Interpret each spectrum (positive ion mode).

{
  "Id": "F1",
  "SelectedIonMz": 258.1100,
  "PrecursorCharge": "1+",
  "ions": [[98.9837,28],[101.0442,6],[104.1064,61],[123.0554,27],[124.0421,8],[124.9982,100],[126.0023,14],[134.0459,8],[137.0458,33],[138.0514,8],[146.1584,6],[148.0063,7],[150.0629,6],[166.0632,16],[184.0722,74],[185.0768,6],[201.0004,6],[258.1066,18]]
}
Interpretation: The ion is C8H21NO6P+. Class: Glycerophospholipids. It comes off at 0.3 min.
Assigned peaks: 98.9837 = H4O4P+; 104.1064 = C5H14NO+; 124.9982 = C2H6O4P+; 137.0458 = C7H7NO2+•; 166.0632 = C5H13NO3P+ (C3H8O3 lost); 258.1066 = C8H21NO6P+ precursor

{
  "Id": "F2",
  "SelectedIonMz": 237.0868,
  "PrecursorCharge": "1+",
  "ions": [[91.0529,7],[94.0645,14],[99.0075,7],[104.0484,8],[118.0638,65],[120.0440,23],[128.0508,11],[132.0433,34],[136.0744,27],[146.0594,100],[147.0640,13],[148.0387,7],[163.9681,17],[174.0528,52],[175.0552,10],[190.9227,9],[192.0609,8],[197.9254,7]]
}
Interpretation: Level 3: C11H12N2O4 | [M+H]+ | Formylkynurenine or isomer | NC(CC(=O)c1ccccc1NC=O)C(=O)O. Class: Organic oxygen compounds / Organooxygen compounds. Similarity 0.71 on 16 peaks. It comes off at 0.6 min.
Assigned peaks: 91.0529 = C7H7+; 94.0645 = C6H8N+; 99.0075 = C4H3O3+; 104.0484 = C7H6N+; 118.0638 = C8H8N+; 120.0440 = C7H6NO+; 132.0433 = C8H6NO+; 136.0744 = C8H10NO+; 146.0594 = C9H8NO+ (C2H5NO3 lost); 148.0387 = C8H6NO2+ (C3H7NO2 lost); 174.0528 = C10H8NO2+ (CH5NO2 lost)

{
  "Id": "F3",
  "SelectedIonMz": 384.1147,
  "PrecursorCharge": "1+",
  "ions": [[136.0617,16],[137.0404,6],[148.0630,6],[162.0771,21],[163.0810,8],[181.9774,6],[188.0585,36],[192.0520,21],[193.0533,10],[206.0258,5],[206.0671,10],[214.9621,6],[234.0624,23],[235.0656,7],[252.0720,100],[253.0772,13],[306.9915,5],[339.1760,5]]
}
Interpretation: [M+H]+ of C14H17N5O8. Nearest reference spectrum S-N6-succinyladenosine, O=C(O)CC(Nc1ncnc2c1ncn2C1OC(CO)C(O)C1O)C(=O)O; the fit is partial, so an isomer is as likely. Belongs to Nucleosides, nucleotides, and analogues / Purine nucleosides. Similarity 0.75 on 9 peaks. It comes off at 0.6 min.
Assigned peaks: 136.0617 = C5H6N5+; 162.0771 = C7H8N5+; 188.0585 = C10H8N2O2+•; 206.0671 = C8H8N5O2+; 252.0720 = C9H10N5O4+

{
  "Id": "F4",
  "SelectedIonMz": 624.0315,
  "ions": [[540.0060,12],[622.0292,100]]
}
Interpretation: No confident match or formula. It comes off at 1.0 min.

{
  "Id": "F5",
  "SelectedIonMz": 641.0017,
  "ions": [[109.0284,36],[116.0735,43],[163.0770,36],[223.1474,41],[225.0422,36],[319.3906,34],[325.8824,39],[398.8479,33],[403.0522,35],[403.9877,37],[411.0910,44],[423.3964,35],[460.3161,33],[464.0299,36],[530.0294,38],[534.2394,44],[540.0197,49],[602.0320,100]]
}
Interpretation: Not annotated. It comes off at 2.5 min.

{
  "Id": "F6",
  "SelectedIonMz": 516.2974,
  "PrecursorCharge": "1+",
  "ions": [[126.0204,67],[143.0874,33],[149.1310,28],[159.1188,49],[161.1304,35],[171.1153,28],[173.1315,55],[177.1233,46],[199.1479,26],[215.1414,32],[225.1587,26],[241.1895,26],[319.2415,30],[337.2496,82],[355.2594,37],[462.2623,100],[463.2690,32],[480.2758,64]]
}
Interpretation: Tentative: taurohyocholic acid (C26H45NO7S, [M+H]+), C12CC(O)CCC1(C)C1CCC3(C)C(C(C)CCC(=O)NCCS(=O)(=O)O)CCC3C1C(O)C2O, or a close isomer. It comes off at 5.0 min.
Assigned peaks: 126.0204 = C2H8NO3S+; 149.1310 = C11H17+; 159.1188 = C9H19S+; 161.1304 = C12H17+; 173.1315 = C13H17+; 199.1479 = C15H19+; 215.1414 = C15H19O+; 337.2496 = C24H33O+; 355.2594 = C24H35O2+; 463.2690 = C23H43O7S+ (C3H3N lost); 480.2758 = C26H42NO5S+ (2 H2O lost)

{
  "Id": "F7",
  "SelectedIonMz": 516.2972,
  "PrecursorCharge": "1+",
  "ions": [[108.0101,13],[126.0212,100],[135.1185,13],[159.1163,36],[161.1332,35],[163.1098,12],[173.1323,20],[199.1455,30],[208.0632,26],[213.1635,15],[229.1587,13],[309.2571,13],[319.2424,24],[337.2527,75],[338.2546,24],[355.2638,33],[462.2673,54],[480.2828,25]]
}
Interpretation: Ion C26H46NO7S+, likely [M+H]+ of C26H45NO7S; structure open. Class: Steroids and steroid derivatives. It comes off at 5.2 min.
Possible structures for C26H45NO7S [M+H]+ (probability): 0.30 taurohyocholic acid, CC(CCC(=O)NCCS(=O)(=O)O)C1CCC2C3C(O)C(O)C4CC(O)CCC4(C)C3CCC12C; 0.05 CC(CCC(=O)NCCS(=O)(=O)O)C1CCC2C3(O)CCC4CC(O)CCC4(C)C3CC(O)C12C; 0.03 CC(CCC(=O)NCCS(=O)(=O)O)C1CCC2C3CC(O)C4CC(O)CCC4(C)C3CC(O)C12C; 0.62 something else
Assigned peaks: 108.0101 = C2H6NO2S+; 126.0212 = C2H8NO3S+; 159.1163 = C12H15+; 163.1098 = C11H15O+; 173.1323 = C13H17+; 208.0632 = C7H14NO4S+; 213.1635 = C16H21+; 229.1587 = C16H21O+; 462.2673 = C26H40NO4S+ (3 H2O lost)

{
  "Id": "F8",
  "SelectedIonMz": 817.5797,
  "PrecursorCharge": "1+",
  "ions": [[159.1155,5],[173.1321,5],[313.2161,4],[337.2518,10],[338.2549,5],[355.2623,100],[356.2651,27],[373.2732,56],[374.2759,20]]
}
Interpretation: The ion is C48H81O10+. Class: Steroids and steroid derivatives. It comes off at 6.2 min.
Possible structures for C24H40O5 [2M+H]+ (probability): 0.30 cholic acid, CC(CCC(=O)O)C1CCC2C3C(O)CC4CC(O)CCC4(C)C3CC(O)C12C; 0.70 something else
Assigned peaks: 159.1155 = C12H15+; 173.1321 = C13H17+; 313.2161 = C21H29O2+; 337.2518 = C24H33O+; 355.2623 = C24H35O2+; 373.2732 = C24H37O3+

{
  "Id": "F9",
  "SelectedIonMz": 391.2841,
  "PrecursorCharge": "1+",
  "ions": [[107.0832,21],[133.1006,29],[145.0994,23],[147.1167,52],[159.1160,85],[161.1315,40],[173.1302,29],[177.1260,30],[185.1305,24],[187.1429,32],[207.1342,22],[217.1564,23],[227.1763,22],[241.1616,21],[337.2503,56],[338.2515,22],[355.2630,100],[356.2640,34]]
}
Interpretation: Ion C24H39O4+, likely [M+H]+ of C24H38O4; structure open. Class: Steroids and steroid derivatives. It comes off at 6.3 min.
Possible structures (probability): 0.16 CC(CCC(=O)O)C1CCC2C3CC(=O)C4CC(O)CCC4(C)C3CCC12C as [M+H]+; 0.06 3beta,7beta-Dihydroxychol-5-en-24-oic Acid, CC(CCC(=O)O)C1CCC2C3C(O)C=C4CC(O)CCC4(C)C3CCC12C as [M+H]+; 0.04 Muricholic acid, CC(CCC(=O)O)C1CCC2C3C(O)C(O)C4CC(O)CCC4(C)C3CCC12C as [M+H-H2O]+; 0.04 12alpha-hydroxy-3-oxo-5beta-cholan-24-oate, CC(CCC(=O)O)C1CCC2C3CCC4CC(=O)CCC4(C)C3CC(O)C12C as [M+H]+; 0.70 something else
Assigned peaks: 133.1006 = C10H13+; 145.0994 = C11H13+; 147.1167 = C11H15+; 159.1160 = C12H15+; 161.1315 = C12H17+; 177.1260 = C12H17O+; 185.1305 = C14H17+; 217.1564 = C15H21O+; 337.2503 = C24H33O+ (3 H2O lost); 355.2630 = C24H35O2+ (2 H2O lost)

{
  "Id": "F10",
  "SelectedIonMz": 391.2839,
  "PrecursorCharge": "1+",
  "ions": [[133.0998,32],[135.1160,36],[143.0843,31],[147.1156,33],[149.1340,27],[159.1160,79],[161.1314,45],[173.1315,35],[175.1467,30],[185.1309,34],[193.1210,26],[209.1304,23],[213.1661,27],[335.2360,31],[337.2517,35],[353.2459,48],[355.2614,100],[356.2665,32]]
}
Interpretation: The ion is C24H39O4+. Class: Steroids and steroid derivatives. It comes off at 6.3 min.
Assigned peaks: 133.0998 = C10H13+; 135.1160 = C10H15+; 143.0843 = C11H11+; 147.1156 = C11H15+; 159.1160 = C12H15+; 161.1314 = C12H17+; 173.1315 = C13H17+; 175.1467 = C13H19+; 185.1309 = C14H17+; 193.1210 = C12H17O2+; 209.1304 = C16H17+; 337.2517 = C24H33O+ (3 H2O lost); 355.2614 = C24H35O2+ (2 H2O lost)

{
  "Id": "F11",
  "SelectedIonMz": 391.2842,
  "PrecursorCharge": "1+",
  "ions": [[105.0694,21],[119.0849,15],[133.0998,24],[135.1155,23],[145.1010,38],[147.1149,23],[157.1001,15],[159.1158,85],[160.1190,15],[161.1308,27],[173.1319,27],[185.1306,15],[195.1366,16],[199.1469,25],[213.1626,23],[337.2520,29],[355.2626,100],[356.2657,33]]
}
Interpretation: cholic acid, CC(CCC(=O)O)C1CCC2C3C(O)CC4CC(O)CCC4(C)C3CC(O)C12C or a close isomer (C24H40O5, [M+H-H2O]+). Class: Steroids and steroid derivatives. It comes off at 6.4 min.
Possible structures (probability): 0.16 3alpha,12alpha-Dihydroxy-5beta-chol-8-en-24-oic Acid, CC(CCC(=O)O)C1CCC2C3=C(CC(O)C21C)C1(C)CCC(O)CC1CC3 as [M+H]+; 0.10 cholic acid, CC(CCC(=O)O)C1CCC2C3C(O)CC4CC(O)CCC4(C)C3CC(O)C12C as [M+H-H2O]+; 0.03 avicholic acid, CC(CCC(=O)O)C1C(O)CC2C3C(O)CC4CC(O)CCC4(C)C3CCC21C as [M+H-H2O]+; 0.71 something else
Assigned peaks: 105.0694 = C8H9+; 119.0849 = C9H11+; 133.0998 = C10H13+; 135.1155 = C10H15+; 145.1010 = C11H13+; 147.1149 = C11H15+; 157.1001 = C12H13+; 159.1158 = C12H15+; 161.1308 = C12H17+; 173.1319 = C13H17+; 185.1306 = C14H17+; 195.1366 = C12H19O2+; 199.1469 = C15H19+; 213.1626 = C16H21+; 337.2520 = C24H33O+ (3 H2O lost); 355.2626 = C24H35O2+ (2 H2O lost)

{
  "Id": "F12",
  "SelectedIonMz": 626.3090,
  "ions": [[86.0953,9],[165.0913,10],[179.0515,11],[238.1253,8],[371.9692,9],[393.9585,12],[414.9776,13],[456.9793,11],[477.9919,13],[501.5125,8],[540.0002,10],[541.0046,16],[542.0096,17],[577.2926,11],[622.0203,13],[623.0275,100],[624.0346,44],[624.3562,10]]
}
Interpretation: Unassigned. It comes off at 6.6 min.

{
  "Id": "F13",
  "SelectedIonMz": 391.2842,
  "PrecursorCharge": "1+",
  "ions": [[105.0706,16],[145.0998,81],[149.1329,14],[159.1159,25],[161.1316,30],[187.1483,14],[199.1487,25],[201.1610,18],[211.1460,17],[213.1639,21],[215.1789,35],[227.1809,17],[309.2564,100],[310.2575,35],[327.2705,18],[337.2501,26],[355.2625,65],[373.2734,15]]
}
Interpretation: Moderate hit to 12-Ketolithocholic acid, CC(CCC(=O)O)C1CCC2C3CCC4CC(O)CCC4(C)C3CC(=O)C12C; C24H38O4 as [M+H]+. The formula is firmer than the structure. It comes off at 7.5 min.
Assigned peaks: 105.0706 = C8H9+; 145.0998 = C11H13+; 149.1329 = C11H17+; 159.1159 = C12H15+; 161.1316 = C12H17+; 187.1483 = C14H19+; 199.1487 = C15H19+; 211.1460 = C16H19+; 213.1639 = C16H21+; 215.1789 = C16H23+; 309.2564 = C23H33+ (CH6O4 lost); 337.2501 = C24H33O+ (3 H2O lost); 355.2625 = C24H35O2+ (2 H2O lost); 373.2734 = C24H37O3+ (H2O lost)

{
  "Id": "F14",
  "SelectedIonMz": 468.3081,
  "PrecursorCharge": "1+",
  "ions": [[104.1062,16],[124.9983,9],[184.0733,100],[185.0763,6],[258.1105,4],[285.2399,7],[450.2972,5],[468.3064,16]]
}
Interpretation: Fragments are those of a lysophosphatidylcholine. Mass fits LPC 14:0, C22H46NO7P, as [M+H]+. It comes off at 7.9 min.
Assigned peaks: 104.1062 = C5H14NO+; 124.9983 = C2H6O4P+; 258.1105 = C8H21NO6P+; 285.2399 = C17H33O3+; 450.2972 = C22H45NO6P+ (H2O lost); 468.3064 = C22H47NO7P+ precursor

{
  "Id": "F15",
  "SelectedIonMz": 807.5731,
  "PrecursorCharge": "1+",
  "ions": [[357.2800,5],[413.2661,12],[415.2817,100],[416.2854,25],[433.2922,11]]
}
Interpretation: The ion is C48H80NaO8+. Class: Steroids and steroid derivatives. It comes off at 7.9 min.

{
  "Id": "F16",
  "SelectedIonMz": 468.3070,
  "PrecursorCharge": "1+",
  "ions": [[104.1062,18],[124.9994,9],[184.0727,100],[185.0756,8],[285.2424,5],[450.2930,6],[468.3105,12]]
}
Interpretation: Fragments are those of a lysophosphatidylcholine. Mass fits LPC 14:0, C22H46NO7P, as [M+H]+. Branching and the place of the chain on the backbone are not determined. It comes off at 8.0 min.
Assigned peaks: 104.1062 = C5H14NO+; 124.9994 = C2H6O4P+; 285.2424 = C17H33O3+; 450.2930 = C22H45NO6P+ (H2O lost); 468.3105 = C22H47NO7P+ precursor

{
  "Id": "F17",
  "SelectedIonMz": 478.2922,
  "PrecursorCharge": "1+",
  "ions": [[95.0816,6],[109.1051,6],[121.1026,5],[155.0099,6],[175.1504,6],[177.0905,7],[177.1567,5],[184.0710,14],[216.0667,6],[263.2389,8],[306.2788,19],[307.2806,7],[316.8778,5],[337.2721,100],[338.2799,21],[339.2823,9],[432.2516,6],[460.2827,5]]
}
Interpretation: The ion is C23H45NO7P+. Class: Glycerophospholipids. It comes off at 8.4 min.
Assigned peaks: 155.0099 = C3H8O5P+; 177.0905 = C11H13O2+; 306.2788 = C20H36NO+; 337.2721 = C21H37O3+; 338.2799 = C17H41NO3P+; 432.2516 = C21H39NO6P+ (C2H6O lost); 460.2827 = C23H43NO6P+ (H2O lost)

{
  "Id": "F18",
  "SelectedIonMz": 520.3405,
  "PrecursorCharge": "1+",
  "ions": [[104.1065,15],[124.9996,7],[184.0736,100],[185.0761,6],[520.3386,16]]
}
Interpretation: Level 3: LPC 18:2 | C26H50NO7P | [M+H]+. It comes off at 8.5 min.
Assigned peaks: 104.1065 = C5H14NO+; 124.9996 = C2H6O4P+; 520.3386 = C26H51NO7P+ precursor

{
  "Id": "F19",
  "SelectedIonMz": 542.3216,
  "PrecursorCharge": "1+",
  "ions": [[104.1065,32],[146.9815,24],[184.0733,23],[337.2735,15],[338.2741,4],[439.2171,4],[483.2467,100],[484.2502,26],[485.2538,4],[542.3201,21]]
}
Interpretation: Ion C26H50NNaO7P+, likely [M+Na]+ of C26H50NO7P; structure open. Class: Glycerophospholipids. It comes off at 8.5 min.
Assigned peaks: 104.1065 = C5H14NO+; 146.9815 = C2H5NaO4P+; 337.2735 = C21H37O3+; 439.2171 = C21H37NaO6P+; 483.2467 = C23H41NaO7P+ (C3H9N lost); 542.3201 = C26H50NNaO7P+ precursor

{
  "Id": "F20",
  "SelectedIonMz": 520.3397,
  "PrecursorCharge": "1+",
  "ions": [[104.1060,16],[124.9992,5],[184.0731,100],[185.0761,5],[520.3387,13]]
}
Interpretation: Fragments are those of a lysophosphatidylcholine. Mass fits LPC 18:2, C26H50NO7P, as [M+H]+. The chain is known only by its carbons and double bonds. It comes off at 8.5 min.
Assigned peaks: 104.1060 = C5H14NO+; 124.9992 = C2H6O4P+; 520.3387 = C26H51NO7P+ precursor

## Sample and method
Organism or sample type: Mus musculus
Acquired on: maXis
Preparation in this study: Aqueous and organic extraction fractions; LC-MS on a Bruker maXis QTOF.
Extract: aqueous
Study: Mouse dataset
Tags: Mouse
Repository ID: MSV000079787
